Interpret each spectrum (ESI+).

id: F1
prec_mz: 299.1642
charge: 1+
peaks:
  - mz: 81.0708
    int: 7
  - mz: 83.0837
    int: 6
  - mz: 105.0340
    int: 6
    label: "C7H5O+"
  - mz: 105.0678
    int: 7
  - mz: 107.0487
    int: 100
    label: "C7H7O+"
  - mz: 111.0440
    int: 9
    label: "C6H7O2+"
  - mz: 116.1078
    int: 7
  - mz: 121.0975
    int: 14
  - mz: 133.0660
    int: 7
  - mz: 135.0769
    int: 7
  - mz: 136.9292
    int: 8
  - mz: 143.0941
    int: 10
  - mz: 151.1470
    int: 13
    label: "C11H19+"
  - mz: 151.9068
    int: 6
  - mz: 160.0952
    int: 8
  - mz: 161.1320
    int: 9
    label: "C12H17+"
  - mz: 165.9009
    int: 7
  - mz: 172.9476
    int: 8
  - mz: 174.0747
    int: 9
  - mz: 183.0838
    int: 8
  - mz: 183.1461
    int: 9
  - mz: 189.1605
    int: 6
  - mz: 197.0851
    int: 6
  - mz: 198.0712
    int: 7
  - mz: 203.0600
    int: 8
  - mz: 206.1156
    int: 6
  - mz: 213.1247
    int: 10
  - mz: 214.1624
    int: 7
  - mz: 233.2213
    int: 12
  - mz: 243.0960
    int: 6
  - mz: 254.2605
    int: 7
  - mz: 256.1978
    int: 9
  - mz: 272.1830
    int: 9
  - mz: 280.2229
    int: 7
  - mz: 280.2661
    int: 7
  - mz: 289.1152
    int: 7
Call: Composition C19H23O3+; not identified further. Confidence 0.97. It comes off at 257 s.

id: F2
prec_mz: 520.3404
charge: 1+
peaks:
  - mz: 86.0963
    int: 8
    label: "C5H12N+"
  - mz: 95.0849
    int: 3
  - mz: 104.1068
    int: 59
    label: "C5H14NO+"
  - mz: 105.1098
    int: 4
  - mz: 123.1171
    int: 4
    label: "C9H15+"
  - mz: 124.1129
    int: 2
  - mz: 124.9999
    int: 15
    label: "C2H6O4P+"
  - mz: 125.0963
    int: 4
    label: "C8H13O+"
  - mz: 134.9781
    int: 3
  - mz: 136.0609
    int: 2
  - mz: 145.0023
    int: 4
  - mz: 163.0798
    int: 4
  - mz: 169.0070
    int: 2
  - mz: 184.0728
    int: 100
    label: "C5H15NO4P+"
  - mz: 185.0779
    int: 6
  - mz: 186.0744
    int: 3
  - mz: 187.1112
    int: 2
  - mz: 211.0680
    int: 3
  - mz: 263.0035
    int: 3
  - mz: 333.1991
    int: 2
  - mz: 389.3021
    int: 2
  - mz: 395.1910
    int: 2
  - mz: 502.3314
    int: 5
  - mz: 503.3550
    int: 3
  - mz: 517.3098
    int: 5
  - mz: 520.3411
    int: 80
    label: "C26H51NO7P+ precursor"
Call: lysophosphatidylcholine; LPC 18:2; C26H50NO7P; [M+H]+. The chain is known only by its carbons and double bonds. It comes off at 298 s.

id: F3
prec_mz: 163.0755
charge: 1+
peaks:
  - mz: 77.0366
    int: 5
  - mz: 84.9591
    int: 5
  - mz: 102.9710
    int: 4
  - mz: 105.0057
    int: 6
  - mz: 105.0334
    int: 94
    label: "C7H5O+ (loss of C3H6O)"
  - mz: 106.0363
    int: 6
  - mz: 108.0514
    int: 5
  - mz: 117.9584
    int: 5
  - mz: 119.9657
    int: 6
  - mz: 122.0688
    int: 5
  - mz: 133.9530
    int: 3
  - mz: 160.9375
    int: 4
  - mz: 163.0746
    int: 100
    label: "C10H11O2+ precursor"
Call: Ion C10H11O2+, likely [M+H]+ of C10H10O2; structure open. Confidence 0.98. It comes off at 310 s.
Chance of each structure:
CC(C)C(=O)c1ccc(O)c(O)c1 as [M+H-H2O]+: 13%
Benzoylacetone, CC(=O)CC(=O)c1ccccc1 as [M+H]+: 5%
1-(7-methoxycyclohepta-1,3,4,6-tetraen-1-yl)ethanone, COC1=CC=C=CC=C1C(C)=O as [M+H]+: 3%
other: 79%

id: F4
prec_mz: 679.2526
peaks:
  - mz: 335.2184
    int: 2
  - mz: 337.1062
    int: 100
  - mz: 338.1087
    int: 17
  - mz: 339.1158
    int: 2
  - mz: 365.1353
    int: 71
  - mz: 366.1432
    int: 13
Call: No annotation. It comes off at 319 s.

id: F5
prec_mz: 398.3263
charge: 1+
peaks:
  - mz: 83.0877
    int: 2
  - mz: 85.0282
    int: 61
    label: "C4H5O2+"
  - mz: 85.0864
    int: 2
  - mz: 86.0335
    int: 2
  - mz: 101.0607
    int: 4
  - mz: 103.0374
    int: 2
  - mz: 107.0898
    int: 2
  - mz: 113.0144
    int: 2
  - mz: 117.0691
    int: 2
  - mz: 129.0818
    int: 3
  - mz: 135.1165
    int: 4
    label: "C10H15+"
  - mz: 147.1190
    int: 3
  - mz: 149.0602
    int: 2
    label: "C9H9O2+"
  - mz: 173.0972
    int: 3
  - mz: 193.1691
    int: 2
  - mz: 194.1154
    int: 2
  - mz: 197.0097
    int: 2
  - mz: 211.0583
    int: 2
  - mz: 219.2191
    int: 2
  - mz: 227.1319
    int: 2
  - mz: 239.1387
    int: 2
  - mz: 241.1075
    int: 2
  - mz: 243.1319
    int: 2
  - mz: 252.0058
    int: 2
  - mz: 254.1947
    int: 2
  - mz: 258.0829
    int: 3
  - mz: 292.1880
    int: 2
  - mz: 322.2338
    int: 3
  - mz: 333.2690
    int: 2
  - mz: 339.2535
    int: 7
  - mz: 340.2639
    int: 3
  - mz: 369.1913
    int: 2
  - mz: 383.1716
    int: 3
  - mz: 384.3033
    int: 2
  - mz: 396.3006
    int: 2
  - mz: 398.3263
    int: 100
    label: "C23H44NO4+ precursor"
Call: Composition C23H44NO4+; not identified further. Confidence 0.98. It comes off at 297 s.

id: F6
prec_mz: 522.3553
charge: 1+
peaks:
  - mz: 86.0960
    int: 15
    label: "C5H12N+"
  - mz: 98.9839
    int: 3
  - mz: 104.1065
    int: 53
    label: "C5H14NO+"
  - mz: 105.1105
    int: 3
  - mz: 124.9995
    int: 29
    label: "C2H6O4P+"
  - mz: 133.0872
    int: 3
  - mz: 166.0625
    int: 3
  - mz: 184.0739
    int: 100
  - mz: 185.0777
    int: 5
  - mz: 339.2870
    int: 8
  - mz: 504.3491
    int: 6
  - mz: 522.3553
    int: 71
    label: "C26H53NO7P+ precursor"
Call: lysophosphatidylcholine; LPC 18:1; C26H52NO7P; [M+H]+. The chain is known only by its carbons and double bonds. It comes off at 320 s.

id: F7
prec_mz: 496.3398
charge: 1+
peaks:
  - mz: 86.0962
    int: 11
    label: "C5H12N+"
  - mz: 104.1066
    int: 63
    label: "C5H14NO+"
  - mz: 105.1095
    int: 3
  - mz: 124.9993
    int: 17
    label: "C2H6O4P+"
  - mz: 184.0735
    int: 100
    label: "C5H15NO4P+"
  - mz: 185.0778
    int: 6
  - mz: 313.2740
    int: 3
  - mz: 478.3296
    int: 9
    label: "C24H49NO6P+ (loss of H2O)"
  - mz: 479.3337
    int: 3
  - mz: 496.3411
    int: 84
    label: "C24H51NO7P+ precursor"
Call: Fragments are those of a lysophosphatidylcholine. Mass fits LPC 16:0, C24H50NO7P, as [M+H]+. Branching and the place of the chain on the backbone are not determined. It comes off at 309 s.

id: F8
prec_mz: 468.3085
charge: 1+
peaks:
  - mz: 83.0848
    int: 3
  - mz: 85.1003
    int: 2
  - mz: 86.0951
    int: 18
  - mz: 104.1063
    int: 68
    label: "C5H14NO+"
  - mz: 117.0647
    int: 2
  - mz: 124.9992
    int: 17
    label: "C2H6O4P+"
  - mz: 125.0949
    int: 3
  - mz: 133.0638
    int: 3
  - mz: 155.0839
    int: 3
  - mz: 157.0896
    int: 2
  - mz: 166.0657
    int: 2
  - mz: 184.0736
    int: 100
    label: "C5H15NO4P+"
  - mz: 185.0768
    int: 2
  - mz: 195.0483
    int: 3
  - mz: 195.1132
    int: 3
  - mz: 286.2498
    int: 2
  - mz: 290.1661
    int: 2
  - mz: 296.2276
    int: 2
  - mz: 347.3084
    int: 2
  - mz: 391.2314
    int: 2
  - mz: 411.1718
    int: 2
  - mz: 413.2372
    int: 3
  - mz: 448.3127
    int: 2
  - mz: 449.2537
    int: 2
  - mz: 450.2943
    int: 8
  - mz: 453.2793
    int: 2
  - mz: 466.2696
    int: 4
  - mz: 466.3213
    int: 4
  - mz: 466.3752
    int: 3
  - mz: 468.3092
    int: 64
    label: "C22H47NO7P+ precursor"
Call: LPC 14:0, C22H46NO7P, [M+H]+; lysophosphatidylcholine by its class-specific fragments. Branching and the place of the chain on the backbone are not determined. It comes off at 274 s.

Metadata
Organism or sample type: Homo sapiens
MS platform: maXis
Preparation in this study: Stool extracted with ethanol/methanol, diluted 2x, injected in 50% MeOH. Bruker maXis Impact, C18 reversed-phase UHPLC, positive-mode LC-MS/MS.
Study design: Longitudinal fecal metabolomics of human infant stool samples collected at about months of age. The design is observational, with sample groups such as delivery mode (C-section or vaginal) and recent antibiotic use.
Clinical group: born by C-section
Material: stool
Extract: 90% EtOH
Treatment: antibiotic use within <1 month
Study: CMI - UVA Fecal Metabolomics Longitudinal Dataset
